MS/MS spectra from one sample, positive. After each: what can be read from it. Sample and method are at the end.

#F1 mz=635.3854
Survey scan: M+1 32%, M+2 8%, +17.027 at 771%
73.0653 2
87.0442 19 C4H7O2+
89.0598 100 C4H9O2+
103.0390 24 C4H7O3+
107.0705 3
130.0863 2
131.0702 5 C6H11O3+
133.0860 56 C6H13O3+
147.0652 3
175.0963 4
177.1122 22 C8H17O4+
191.0917 3
221.1390 5 C10H21O5+
235.1174 2
601.3055 3
619.3166 4
635.3861 8 C28H59O15+ precursor
Interpretation: The ion is C28H59O15+. Class: Organooxygen compounds. Retention time: 7.4 min. Energy setting: 30.

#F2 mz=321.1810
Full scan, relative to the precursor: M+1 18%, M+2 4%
55.0550 8 C4H7+
83.0858 20 C6H11+
108.0808 11 C7H10N+
126.0914 24 C7H12NO+
136.0760 4
150.0909 3
178.0865 15 C10H12NO2+
196.0969 100 C10H14NO3+
197.1001 6
234.1127 3
261.1614 3
276.1589 3
303.1706 9 C17H23N2O3+
321.1812 90 C17H25N2O4+ precursor
Interpretation: Best ion formula, uncertain: C17H25N2O4+. Retention time: 7.6 min. Energy setting: 30.

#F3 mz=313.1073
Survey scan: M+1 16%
85.1049 14
89.0595 18
108.9874 11
123.0438 79 C7H7O2+
129.9155 13
149.0598 100 C9H9O2+
154.0869 16
165.0550 18 C9H9O3+
173.0596 16 C11H9O2+
193.0510 13
225.0546 20 C14H9O3+
231.0802 12 C17H11O+
243.0645 40 C14H11O4+
249.0895 26
277.0854 41 C18H13O3+
295.0968 45 C18H15O4+
313.1083 82 C18H17O5+ precursor
Interpretation: The ion is C18H17O5+. Retention time: 7.4 min. Energy setting: 30.

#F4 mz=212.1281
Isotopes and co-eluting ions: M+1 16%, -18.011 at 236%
55.0548 15 C4H7+
69.0703 3
83.0856 19 C6H11+
88.0758 4 C4H10NO+
95.0857 2
97.1011 10 C7H13+
98.0602 6 C5H8NO+
107.0334 3
124.1121 13 C8H14N+
126.0911 23 C7H12NO+
135.0222 3
138.1276 17 C9H16N+
145.8315 3
152.1069 9 C9H14NO+
166.1226 23 C10H16NO+
194.1175 100 C11H16NO2+
195.1205 6
212.1277 13 C11H18NO3+ precursor
Interpretation: Likely formula C11H17NO3 ([M+H]+, ion C11H18NO3+). Retention time: 8.0 min. Energy setting: 30.

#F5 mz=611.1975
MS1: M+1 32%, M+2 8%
57.0342 3
70.0655 2
71.0497 33 C4H7O+
85.0286 35 C4H5O2+
129.0547 14 C6H9O3+
147.0655 5 C6H11O4+
151.0755 3
153.0181 21 C7H5O4+
165.0187 2
171.0291 10 C7H7O5+
177.0546 23 C10H9O3+
179.0339 4 C9H7O4+
195.0288 10 C9H7O5+
219.0292 5 C11H7O5+
245.0440 3
263.0547 7 C13H11O6+
281.0671 2
303.0507 4
303.0865 100 C16H15O6+
304.0900 6
345.0975 7 C18H17O7+
369.0955 5
413.1242 11 C22H21O8+
431.1349 6 C22H23O9+
449.1444 7 C22H25O10+
465.1410 7 C22H25O11+
Interpretation: Neohesperidin, COc1ccc(C2CC(=O)c3c(O)cc(OC4OC(CO)C(O)C(O)C4OC4OC(C)C(O)C(O)C4O)cc3O2)cc1O or a close isomer (C28H34O15, [M+H]+). Class: Flavonoids. Retention time: 7.9 min. Energy setting: 30.
Candidates for C28H34O15 [M+H]+, with the chance of each: Hesperidin, COc1ccc(C2CC(=O)c3c(O)cc(OC4OC(COC5OC(C)C(O)C(O)C5O)C(O)C(O)C4O)cc3O2)cc1O 30%; Neohesperidin, COc1ccc(C2CC(=O)c3c(O)cc(OC4OC(CO)C(O)C(O)C4OC4OC(C)C(O)C(O)C4O)cc3O2)cc1O 15%; not listed 55%

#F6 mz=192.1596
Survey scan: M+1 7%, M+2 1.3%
56.0501 16 C3H6N+
58.0633 2
58.0657 14 C3H8N+
74.0605 100 C3H8NO+
86.0602 13 C4H8NO+
87.0678 7
95.0852 2
104.0708 10 C4H10NO2+
122.0812 30 C4H12NO3+
149.0234 9
154.0941 2
192.1596 15 C9H22NO3+ precursor
Interpretation: Best ion formula, uncertain: C9H22NO3+. Retention time: 7.9 min. Energy setting: 30.

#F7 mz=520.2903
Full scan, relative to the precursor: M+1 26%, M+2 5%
69.0704 2 C5H9+
74.0602 3 C3H8NO+
81.0703 3 C6H9+
86.0966 4 C5H12N+
87.0442 3 C4H7O2+
89.0597 15
110.0602 3 C6H8NO+
126.0549 36 C6H8NO2+
133.0857 6
140.0711 4 C7H10NO2+
245.1327 2 C19H17+
284.1292 4 C17H18NO3+
286.1444 5 C17H20NO3+
300.0613 3
326.3091 2
331.2857 2
368.1855 3
402.2445 3 C27H32NO2+
430.2379 8 C28H32NO3+
448.2478 20 C28H34NO4+
466.2579 11 C28H36NO5+
484.2680 7 C28H38NO6+
502.2783 20 C28H40NO7+
503.3011 8
510.2740 2
520.2894 100 C28H42NO8+ precursor
Interpretation: C28H42NO8+ fits the precursor and fragments; [M+H]+ of C28H41NO8. Structure not assigned. Retention time: 7.8 min. Energy setting: 30.

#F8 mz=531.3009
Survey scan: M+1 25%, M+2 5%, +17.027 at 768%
73.0289 100 C3H5O2+
87.0443 7 C4H7O2+
89.0598 57 C4H9O2+
107.0705 2
117.0545 7 C5H9O3+
133.0859 36 C6H13O3+
161.0813 3
177.1121 13 C8H17O4+
180.1012 5
205.1072 8 C9H17O5+
221.1385 3
503.3054 4
531.3039 4 C23H47O13+ precursor
Interpretation: Likely formula C23H46O13 ([M+H]+, ion C23H47O13+). Retention time: 7.7 min. Energy setting: 30.
Candidates for C23H46O13 [M+H]+, with the chance of each: COC(=O)COCCOCCOCCOCCOCCOCCOCCOCCOCCOCCO 30%; O=C(O)CCOCCOCCOCCOCCOCCOCCOCCOCCOCCOCCO 27%; not listed 43%

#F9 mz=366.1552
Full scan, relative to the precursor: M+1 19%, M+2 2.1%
87.0441 4
121.0648 38 C8H9O+
122.0680 3
123.0440 99 C7H7O2+
124.0477 2
137.0595 2
149.0598 100 C9H9O2+
150.0634 3
167.0705 24 C9H11O3+
331.1192 2
Interpretation: Likely formula C18H20O7 ([M+NH4]+, ion C18H24NO7+). Retention time: 7.9 min. Energy setting: 30.

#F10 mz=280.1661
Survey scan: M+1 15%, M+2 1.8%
57.0705 3
147.0915 3
149.0234 7 C8H5O3+
150.0267 7
189.1018 5 C11H13N2O+
191.0813 10 C10H11N2O2+
217.0975 16 C12H13N2O2+
235.1079 100 C12H15N2O3+
236.1107 3
Interpretation: Best ion formula, uncertain: C14H22N3O3+. Retention time: 7.2 min. Energy setting: 30.

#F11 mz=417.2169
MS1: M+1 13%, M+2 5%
71.0609 3 C3H7N2+
86.0966 52 C5H12N+
98.0964 3 C6H12N+
100.0218 4 C4H6NS+
112.1119 3 C7H14N+
120.0115 9 C3H6NO2S+
127.1228 4 C7H15N2+
141.1020 5 C7H13N2O+
146.0271 19 C5H8NO2S+
153.1020 5 C8H13N2O+
155.1179 53 C8H15N2O+
156.1021 4 C8H14NO2+
163.0540 2
165.1023 3 C9H13N2O+
183.1129 9 C9H15N2O2+
187.0908 3 C8H15N2OS+
191.0489 7
213.1061 5 C10H17N2OS+
215.0855 5
235.1107 3 C9H19N2O3S+
236.1761 2 C13H22N3O+
241.1004 4 C11H17N2O2S+
250.1927 9
259.1115 9 C11H19N2O3S+
276.1373 7 C11H22N3O3S+
278.1860 5 C15H24N3O2+
286.1225 4 C12H20N3O3S+
296.1637 3 C11H26N3O4S+
296.1971 55 C15H26N3O3+
297.2010 3
304.1329 15 C12H22N3O4S+
328.1688 17 C15H26N3O3S+
330.1841 4 C15H28N3O3S+
354.1839 4 C17H28N3O3S+
389.2214 5 C17H33N4O4S+
417.2167 100 C18H33N4O5S+ precursor
Interpretation: The ion is C18H33N4O5S+. Retention time: 7.6 min. Energy setting: 30.

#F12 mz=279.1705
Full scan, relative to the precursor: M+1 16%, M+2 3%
57.0706 3
69.0704 6 C5H9+
86.0966 100 C5H12N+
120.0807 4 C8H10N+
149.0235 17 C8H5O3+
166.0866 6 C9H12NO2+
279.1709 4 C15H23N2O3+ precursor
Interpretation: Likely formula C15H22N2O3 ([M+H]+, ion C15H23N2O3+). Class: Carboxylic acids and derivatives. Retention time: 7.8 min. Energy setting: 30.
Candidates for C15H22N2O3 [M+H]+, with the chance of each: H-Ile-Phe, CCC(C)C(N)C(=O)NC(Cc1ccccc1)C(=O)O 17%; H-Leu-Phe-OH, CC(C)CC(N)C(=O)NC(Cc1ccccc1)C(=O)O 6%; not listed 77%

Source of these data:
Mass spectrometer: Thermo Scientific Q Exactive Plus
Repository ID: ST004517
